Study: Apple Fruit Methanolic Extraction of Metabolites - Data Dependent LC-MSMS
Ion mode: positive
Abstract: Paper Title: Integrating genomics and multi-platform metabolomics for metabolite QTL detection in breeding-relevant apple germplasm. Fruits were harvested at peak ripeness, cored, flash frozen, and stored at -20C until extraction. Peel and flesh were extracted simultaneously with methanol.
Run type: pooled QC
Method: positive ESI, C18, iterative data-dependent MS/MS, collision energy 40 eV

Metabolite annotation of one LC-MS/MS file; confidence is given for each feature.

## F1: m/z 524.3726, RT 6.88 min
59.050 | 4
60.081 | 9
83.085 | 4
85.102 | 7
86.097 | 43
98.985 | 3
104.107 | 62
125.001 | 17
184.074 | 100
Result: lysophosphatidylcholine; LPC 18:0; C26H54NO7P; [M+H]+. Branching and the place of the chain on the backbone are not determined.
Peaks:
m/z 60.081 C3H10N+
m/z 85.102 C6H13+
m/z 86.097 C5H12N+
m/z 104.107 C5H14NO+
m/z 184.074 C5H15NO4P+

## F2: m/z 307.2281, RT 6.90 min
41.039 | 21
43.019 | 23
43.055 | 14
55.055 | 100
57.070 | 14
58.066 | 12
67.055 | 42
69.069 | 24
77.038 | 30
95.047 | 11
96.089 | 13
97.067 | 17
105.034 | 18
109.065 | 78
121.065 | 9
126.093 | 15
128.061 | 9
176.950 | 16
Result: The ion is C19H31O3+. Confidence 0.94.
Peaks:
m/z 41.039 C3H5+
m/z 55.055 C4H7+
m/z 57.070 C4H9+
m/z 69.069 C5H9+
m/z 77.038 C6H5+
m/z 105.034 C7H5O+
m/z 109.065 C7H9O+
m/z 121.065 C8H9O+

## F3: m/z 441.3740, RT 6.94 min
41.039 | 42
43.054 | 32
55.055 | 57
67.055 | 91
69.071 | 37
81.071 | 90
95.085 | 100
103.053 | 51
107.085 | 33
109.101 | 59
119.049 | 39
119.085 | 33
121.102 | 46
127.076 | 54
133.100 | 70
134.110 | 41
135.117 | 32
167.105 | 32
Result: The ion is C30H49O2+. Confidence 1.00.
Ranked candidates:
Protopanaxatriol, CC(C)=CCCC(C)(O)C1CCC2(C)C1C(O)CC1C3(C)CCC(O)C(C)(C)C3C(O)CC12C as [M+H-2H2O]+: 0.28
4,4-dimethyl-14a-formyl-5a-cholesta-8,24-dien-3b-ol, CC(C)=CCCC(C)C1CCC2(C=O)C3=C(CCC12C)C1(C)CCC(O)C(C)(C)C1CC3 as [M+H]+: 0.03
something else: 0.69
Peaks:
m/z 41.039 C3H5+
m/z 43.054 C3H7+
m/z 55.055 C4H7+
m/z 81.071 C6H9+
m/z 95.085 C7H11+
m/z 103.053 C8H7+
m/z 109.101 C8H13+
m/z 119.049 C8H7O+
m/z 119.085 C9H11+
m/z 127.076 C7H11O2+
m/z 134.110 C10H14+•
m/z 135.117 C10H15+

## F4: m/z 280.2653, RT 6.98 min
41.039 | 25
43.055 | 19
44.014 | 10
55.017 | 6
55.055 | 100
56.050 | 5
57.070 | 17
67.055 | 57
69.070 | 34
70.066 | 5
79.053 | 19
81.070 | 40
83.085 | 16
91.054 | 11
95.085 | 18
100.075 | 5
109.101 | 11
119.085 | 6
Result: The ion is C18H34NO+. Confidence 1.00.
Peaks:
m/z 41.039 C3H5+
m/z 43.055 C3H7+
m/z 44.014 CH2NO+
m/z 55.017 C3H3O+
m/z 55.055 C4H7+
m/z 56.050 C3H6N+
m/z 57.070 C4H9+
m/z 67.055 C5H7+
m/z 69.070 C5H9+
m/z 79.053 C6H7+
m/z 81.070 C6H9+
m/z 83.085 C6H11+
m/z 91.054 C7H7+
m/z 95.085 C7H11+
m/z 100.075 C5H10NO+
m/z 109.101 C8H13+

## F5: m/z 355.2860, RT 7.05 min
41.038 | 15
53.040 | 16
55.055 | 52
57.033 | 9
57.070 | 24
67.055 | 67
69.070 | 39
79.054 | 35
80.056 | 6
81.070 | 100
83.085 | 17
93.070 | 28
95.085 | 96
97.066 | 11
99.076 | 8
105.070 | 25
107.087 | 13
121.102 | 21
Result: Level 3: C21H38O4 | [M+H]+ | MG 18:2 or isomer. The chain is known only by its carbons and double bonds.
Peaks:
m/z 55.055 C4H7+
m/z 57.033 C3H5O+
m/z 57.070 C4H9+
m/z 67.055 C5H7+
m/z 69.070 C5H9+
m/z 79.054 C6H7+
m/z 81.070 C6H9+
m/z 83.085 C6H11+
m/z 93.070 C7H9+
m/z 95.085 C7H11+
m/z 97.066 C6H9O+
m/z 105.070 C8H9+

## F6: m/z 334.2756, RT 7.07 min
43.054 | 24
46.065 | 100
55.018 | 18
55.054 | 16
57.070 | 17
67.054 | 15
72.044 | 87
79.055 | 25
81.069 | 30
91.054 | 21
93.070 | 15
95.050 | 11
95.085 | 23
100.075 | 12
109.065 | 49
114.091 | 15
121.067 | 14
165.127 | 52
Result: The ion is C21H36NO2+. Confidence 0.98.
Peaks:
m/z 43.054 C3H7+
m/z 46.065 C2H8N+
m/z 55.018 C3H3O+
m/z 55.054 C4H7+
m/z 57.070 C4H9+
m/z 67.054 C5H7+
m/z 72.044 C3H6NO+
m/z 79.055 C6H7+
m/z 81.069 C6H9+
m/z 91.054 C7H7+
m/z 93.070 C7H9+
m/z 95.050 C6H7O+
m/z 95.085 C7H11+
m/z 100.075 C5H10NO+
m/z 109.065 C7H9O+
m/z 114.091 C6H12NO+
m/z 165.127 C11H17O+

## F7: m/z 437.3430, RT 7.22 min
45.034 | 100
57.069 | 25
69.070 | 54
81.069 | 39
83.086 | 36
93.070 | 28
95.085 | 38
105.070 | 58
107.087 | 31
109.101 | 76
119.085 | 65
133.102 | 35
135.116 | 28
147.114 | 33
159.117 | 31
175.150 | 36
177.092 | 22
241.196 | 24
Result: The ion is C30H45O2+. Confidence 0.94.
Peaks:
m/z 45.034 C2H5O+
m/z 69.070 C5H9+
m/z 81.069 C6H9+
m/z 83.086 C6H11+
m/z 93.070 C7H9+
m/z 95.085 C7H11+
m/z 105.070 C8H9+
m/z 109.101 C8H13+
m/z 119.085 C9H11+
m/z 133.102 C10H13+
m/z 159.117 C12H15+
m/z 177.092 C11H13O2+
m/z 241.196 C18H25+

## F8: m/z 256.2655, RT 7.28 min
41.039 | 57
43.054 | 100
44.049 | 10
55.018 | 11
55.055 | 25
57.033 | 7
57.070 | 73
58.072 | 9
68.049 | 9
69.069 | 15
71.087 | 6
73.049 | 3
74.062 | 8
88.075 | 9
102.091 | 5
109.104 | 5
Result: The ion is C16H34NO+. Confidence 1.00.
Peaks:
m/z 41.039 C3H5+
m/z 43.054 C3H7+
m/z 44.049 C2H6N+
m/z 55.018 C3H3O+
m/z 55.055 C4H7+
m/z 57.033 C3H5O+
m/z 57.070 C4H9+
m/z 68.049 C4H6N+
m/z 69.069 C5H9+
m/z 88.075 C4H10NO+
m/z 102.091 C5H12NO+

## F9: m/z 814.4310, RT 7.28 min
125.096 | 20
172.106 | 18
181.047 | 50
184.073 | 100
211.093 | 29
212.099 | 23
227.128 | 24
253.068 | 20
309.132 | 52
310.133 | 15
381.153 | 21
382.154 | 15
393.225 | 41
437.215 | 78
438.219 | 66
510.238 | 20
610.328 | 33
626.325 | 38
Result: No confident match or formula.

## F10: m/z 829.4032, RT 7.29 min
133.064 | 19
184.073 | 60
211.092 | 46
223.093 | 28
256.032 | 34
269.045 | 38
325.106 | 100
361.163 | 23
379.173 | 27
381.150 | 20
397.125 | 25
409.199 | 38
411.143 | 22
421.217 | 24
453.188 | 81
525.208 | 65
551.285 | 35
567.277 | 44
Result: Unassigned.

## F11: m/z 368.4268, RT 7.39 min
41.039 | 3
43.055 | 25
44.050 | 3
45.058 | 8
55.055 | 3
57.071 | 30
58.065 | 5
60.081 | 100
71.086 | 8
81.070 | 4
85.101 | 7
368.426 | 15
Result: The ion is C25H54N+. Likely class: Organonitrogen compounds. Confidence 0.97.
Peaks:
m/z 43.055 C3H7+
m/z 57.071 C4H9+
m/z 58.065 C3H8N+
m/z 60.081 C3H10N+
m/z 71.086 C5H11+
m/z 85.101 C6H13+
m/z 368.426 precursor

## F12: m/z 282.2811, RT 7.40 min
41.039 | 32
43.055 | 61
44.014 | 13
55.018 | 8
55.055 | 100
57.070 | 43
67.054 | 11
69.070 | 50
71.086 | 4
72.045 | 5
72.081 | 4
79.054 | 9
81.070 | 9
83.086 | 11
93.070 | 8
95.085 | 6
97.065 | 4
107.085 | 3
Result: C18H36NO+; most likely C18H35NO as [M+H]+. No structure assigned. Confidence 0.96.
Peaks:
m/z 41.039 C3H5+
m/z 43.055 C3H7+
m/z 44.014 CH2NO+
m/z 55.018 C3H3O+
m/z 55.055 C4H7+
m/z 57.070 C4H9+
m/z 67.054 C5H7+
m/z 69.070 C5H9+
m/z 71.086 C5H11+
m/z 72.045 C3H6NO+
m/z 79.054 C6H7+
m/z 81.070 C6H9+
m/z 83.086 C6H11+
m/z 93.070 C7H9+
m/z 95.085 C7H11+
m/z 97.065 C6H9O+

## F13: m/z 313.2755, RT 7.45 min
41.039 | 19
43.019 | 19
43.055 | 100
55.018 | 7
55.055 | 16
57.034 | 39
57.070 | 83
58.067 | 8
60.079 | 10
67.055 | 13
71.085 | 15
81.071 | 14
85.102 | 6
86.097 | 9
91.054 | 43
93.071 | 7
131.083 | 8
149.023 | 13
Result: The ion is C19H37O3+. Confidence 0.99.
Peaks:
m/z 41.039 C3H5+
m/z 43.019 C2H3O+
m/z 43.055 C3H7+
m/z 55.018 C3H3O+
m/z 55.055 C4H7+
m/z 57.034 C3H5O+
m/z 57.070 C4H9+
m/z 67.055 C5H7+
m/z 71.085 C5H11+
m/z 81.071 C6H9+
m/z 85.102 C6H13+
m/z 91.054 C7H7+

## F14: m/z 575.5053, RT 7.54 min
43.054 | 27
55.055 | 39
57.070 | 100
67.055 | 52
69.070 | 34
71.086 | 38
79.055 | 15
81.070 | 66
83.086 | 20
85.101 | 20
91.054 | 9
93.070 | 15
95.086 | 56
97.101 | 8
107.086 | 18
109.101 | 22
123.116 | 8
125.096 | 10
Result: C37H67O4+; most likely C37H68O5 as [M+H-H2O]+. No structure assigned. Likely class: Glycerolipids. Confidence 0.91.
Peaks:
m/z 43.054 C3H7+
m/z 55.055 C4H7+
m/z 57.070 C4H9+
m/z 67.055 C5H7+
m/z 69.070 C5H9+
m/z 71.086 C5H11+
m/z 79.055 C6H7+
m/z 81.070 C6H9+
m/z 83.086 C6H11+
m/z 85.101 C6H13+
m/z 91.054 C7H7+
m/z 93.070 C7H9+
m/z 95.086 C7H11+
m/z 97.101 C7H13+
m/z 107.086 C8H11+
m/z 109.101 C8H13+
m/z 123.116 C9H15+
m/z 125.096 C8H13O+

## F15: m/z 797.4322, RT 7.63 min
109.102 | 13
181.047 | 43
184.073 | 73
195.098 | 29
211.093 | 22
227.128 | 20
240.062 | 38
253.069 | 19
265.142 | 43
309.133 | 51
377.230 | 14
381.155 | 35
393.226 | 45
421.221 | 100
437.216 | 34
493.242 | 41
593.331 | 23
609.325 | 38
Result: No confident match or formula.

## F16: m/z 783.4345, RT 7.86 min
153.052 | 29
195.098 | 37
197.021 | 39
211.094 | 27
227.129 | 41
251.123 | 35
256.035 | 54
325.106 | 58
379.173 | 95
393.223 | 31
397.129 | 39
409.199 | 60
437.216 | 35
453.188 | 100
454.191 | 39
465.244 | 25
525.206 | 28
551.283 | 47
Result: No confident match or formula.

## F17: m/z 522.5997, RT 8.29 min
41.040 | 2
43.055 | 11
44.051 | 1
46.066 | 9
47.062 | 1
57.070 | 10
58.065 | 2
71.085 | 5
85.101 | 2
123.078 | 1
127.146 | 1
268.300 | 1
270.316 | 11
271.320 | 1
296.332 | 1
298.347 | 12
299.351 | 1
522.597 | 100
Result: The ion is C36H76N+. Confidence 1.00.
Peaks:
m/z 43.055 C3H7+
m/z 46.066 C2H8N+
m/z 57.070 C4H9+
m/z 58.065 C3H8N+
m/z 71.085 C5H11+
m/z 85.101 C6H13+
m/z 268.300 C18H38N+
m/z 270.316 C18H40N+
m/z 296.332 C20H42N+
m/z 298.347 C20H44N+
m/z 522.597 precursor

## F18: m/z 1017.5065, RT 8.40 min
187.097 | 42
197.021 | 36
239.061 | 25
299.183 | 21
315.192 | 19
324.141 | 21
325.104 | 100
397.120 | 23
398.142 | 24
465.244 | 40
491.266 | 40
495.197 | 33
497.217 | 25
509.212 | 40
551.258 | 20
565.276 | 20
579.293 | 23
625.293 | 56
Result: Unknown.

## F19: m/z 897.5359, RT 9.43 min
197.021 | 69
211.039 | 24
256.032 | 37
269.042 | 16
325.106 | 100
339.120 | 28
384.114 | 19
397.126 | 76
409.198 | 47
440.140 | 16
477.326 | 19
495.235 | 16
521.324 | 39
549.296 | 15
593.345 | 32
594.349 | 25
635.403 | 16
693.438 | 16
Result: Not annotated.

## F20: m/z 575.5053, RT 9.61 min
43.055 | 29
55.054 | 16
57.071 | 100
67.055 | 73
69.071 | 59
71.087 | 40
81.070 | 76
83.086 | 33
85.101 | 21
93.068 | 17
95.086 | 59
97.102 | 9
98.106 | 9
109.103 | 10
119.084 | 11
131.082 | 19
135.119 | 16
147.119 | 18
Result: C37H67O4+; most likely C37H68O5 as [M+H-H2O]+. No structure assigned. Likely class: Glycerolipids. Confidence 0.91.
Peaks:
m/z 43.055 C3H7+
m/z 55.054 C4H7+
m/z 57.071 C4H9+
m/z 67.055 C5H7+
m/z 69.071 C5H9+
m/z 81.070 C6H9+
m/z 83.086 C6H11+
m/z 85.101 C6H13+
m/z 95.086 C7H11+
m/z 97.102 C7H13+
